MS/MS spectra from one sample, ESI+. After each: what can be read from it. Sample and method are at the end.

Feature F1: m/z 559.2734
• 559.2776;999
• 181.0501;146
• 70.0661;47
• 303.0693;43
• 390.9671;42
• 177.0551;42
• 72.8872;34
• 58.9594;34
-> Unknown. Retention time: 915 s.

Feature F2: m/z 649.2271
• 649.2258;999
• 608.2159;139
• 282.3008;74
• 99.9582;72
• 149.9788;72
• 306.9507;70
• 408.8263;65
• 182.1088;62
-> No confident match or formula. Retention time: 916 s.

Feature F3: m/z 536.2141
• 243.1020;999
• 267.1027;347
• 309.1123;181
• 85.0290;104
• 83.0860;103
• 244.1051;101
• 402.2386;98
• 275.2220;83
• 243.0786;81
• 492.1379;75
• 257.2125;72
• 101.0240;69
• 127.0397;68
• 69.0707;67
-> Likely formula C26H30O11 ([M+NH4]+, ion C26H34NO11+). Estimated probability 0.92. Retention time: 914 s.
Peaks: 69.0707 C5H9+; 83.0860 C6H11+; 85.0290 C4H5O2+; 101.0240 C4H5O3+; 127.0397 C6H7O3+; 243.1020 C15H15O3+; 267.1027 C17H15O3+

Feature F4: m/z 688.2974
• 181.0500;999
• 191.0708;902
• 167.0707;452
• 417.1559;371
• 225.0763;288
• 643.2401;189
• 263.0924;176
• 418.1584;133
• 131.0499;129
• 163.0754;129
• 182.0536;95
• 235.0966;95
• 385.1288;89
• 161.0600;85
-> Likely formula C35H42O13 ([M+NH4]+, ion C35H46NO13+). Likely class: Furanoid lignans. Estimated probability 0.94. Retention time: 922 s.
Peaks: 131.0499 C9H7O+; 161.0600 C10H9O2+; 163.0754 C10H11O2+; 167.0707 C9H11O3+; 181.0500 C9H9O4+; 191.0708 C11H11O3+; 225.0763 C11H13O5+; 263.0924 C14H15O5+; 417.1559 C22H25O8+

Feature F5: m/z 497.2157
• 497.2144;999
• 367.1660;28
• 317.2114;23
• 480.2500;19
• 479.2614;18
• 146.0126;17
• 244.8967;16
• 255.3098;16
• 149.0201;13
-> Not annotated. Retention time: 912 s.

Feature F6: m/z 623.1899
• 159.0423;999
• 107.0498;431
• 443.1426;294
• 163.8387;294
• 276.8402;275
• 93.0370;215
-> No confident match or formula. Retention time: 914 s.

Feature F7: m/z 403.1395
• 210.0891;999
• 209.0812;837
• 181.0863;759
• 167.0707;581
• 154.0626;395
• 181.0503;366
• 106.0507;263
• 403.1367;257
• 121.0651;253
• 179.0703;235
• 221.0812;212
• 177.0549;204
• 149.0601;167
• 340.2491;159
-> Likely formula C21H22O8 ([M+H]+, ion C21H23O8+). Likely class: Organooxygen compounds. Estimated probability 0.94. Retention time: 935 s.
Peaks: 121.0651 C8H9O+; 149.0601 C9H9O2+; 154.0626 C8H10O3+•; 167.0707 C9H11O3+; 177.0549 C10H9O3+; 179.0703 C10H11O3+; 181.0503 C9H9O4+; 181.0863 C10H13O3+; 209.0812 C11H13O4+ (loss of C10H10O4); 210.0891 C11H14O4+•; 221.0812 C12H13O4+ (loss of C9H10O4); 403.1367 precursor

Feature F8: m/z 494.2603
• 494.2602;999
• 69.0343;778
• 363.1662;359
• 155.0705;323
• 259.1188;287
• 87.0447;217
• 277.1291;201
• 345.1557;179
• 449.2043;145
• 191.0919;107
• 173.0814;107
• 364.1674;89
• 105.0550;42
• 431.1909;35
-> Likely formula C22H36O11 ([M+NH4]+, ion C22H40NO11+). Estimated probability 0.92. Retention time: 930 s.
Structure candidates for C22H36O11 [M+NH4]+, most likely first: 0.22 CCOC(=O)CC(C)OC(=O)CC(C)OC(=O)CC(C)OC(=O)CC(C)OC(=O)CC(C)O (in silico); 0.78 not listed
Peaks: 69.0343 C4H5O+; 87.0447 C4H7O2+; 105.0550 C4H9O3+; 155.0705 C8H11O3+; 173.0814 C8H13O4+; 191.0919 C8H15O5+; 259.1188 C12H19O6+; 277.1291 C12H21O7+; 345.1557 C16H25O8+ (loss of C6H15NO3); 363.1662 C16H27O9+ (loss of C6H13NO2); 449.2043 C20H33O11+ (loss of C2H7N); 494.2602 precursor

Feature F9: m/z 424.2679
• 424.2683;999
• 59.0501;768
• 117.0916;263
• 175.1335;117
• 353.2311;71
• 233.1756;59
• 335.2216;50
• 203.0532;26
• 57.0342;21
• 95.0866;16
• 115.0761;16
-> The ion is C21H39NNaO6+. Another ion of the same compound would help confirm this. Estimated probability 0.95. Retention time: 926 s.
Peaks: 59.0501 C3H7O+; 117.0916 C6H13O2+; 175.1335 C9H19O3+; 233.1756 C12H25O4+ (loss of C9H14NNaO2); 335.2216 C18H32NaO4+ (loss of C3H7NO2); 353.2311 C18H34NaO5+ (loss of C3H5NO); 424.2683 precursor

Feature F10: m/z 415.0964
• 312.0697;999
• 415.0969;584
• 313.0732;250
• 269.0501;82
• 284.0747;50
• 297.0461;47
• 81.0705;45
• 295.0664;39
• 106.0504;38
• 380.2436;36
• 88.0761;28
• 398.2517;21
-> No annotation. Retention time: 923 s.

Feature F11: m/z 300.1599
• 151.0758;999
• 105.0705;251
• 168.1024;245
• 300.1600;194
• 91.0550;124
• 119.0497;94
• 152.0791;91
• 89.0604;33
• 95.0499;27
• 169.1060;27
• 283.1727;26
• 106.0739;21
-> Likely formula C18H21NO3 ([M+H]+, ion C18H22NO3+). Likely class: Phenols. Estimated probability 0.99. Retention time: 917 s.
Peaks: 91.0550 C7H7+; 105.0705 C8H9+ (loss of C10H13NO3); 119.0497 C8H7O+ (loss of C10H15NO2); 151.0758 C9H11O2+ (loss of C9H11NO); 168.1024 C9H14NO2+ (loss of C9H8O); 300.1600 precursor

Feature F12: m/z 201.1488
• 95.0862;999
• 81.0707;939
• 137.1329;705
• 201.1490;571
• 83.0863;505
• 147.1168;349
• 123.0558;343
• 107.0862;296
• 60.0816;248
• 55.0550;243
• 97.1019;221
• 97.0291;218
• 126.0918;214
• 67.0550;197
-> Likely formula C11H20O3 ([M+H]+, ion C11H21O3+). Estimated probability 0.97. Retention time: 927 s.
Peaks: 55.0550 C4H7+ (loss of C7H14O3); 67.0550 C5H7+ (loss of C6H14O3); 81.0707 C6H9+ (loss of C5H12O3); 83.0863 C6H11+ (loss of C5H10O3); 95.0862 C7H11+ (loss of C4H10O3); 97.0291 C5H5O2+ (loss of C6H16O); 97.1019 C7H13+ (loss of C4H8O3); 107.0862 C8H11+ (loss of C3H10O3); 137.1329 C10H17+ (loss of CH2O2 + H2O); 147.1168 C11H15+ (loss of 3 H2O); 201.1490 precursor

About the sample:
Organism: Cyrtopodium glutiniferum
Instrument: Q Exactive Plus
Preparation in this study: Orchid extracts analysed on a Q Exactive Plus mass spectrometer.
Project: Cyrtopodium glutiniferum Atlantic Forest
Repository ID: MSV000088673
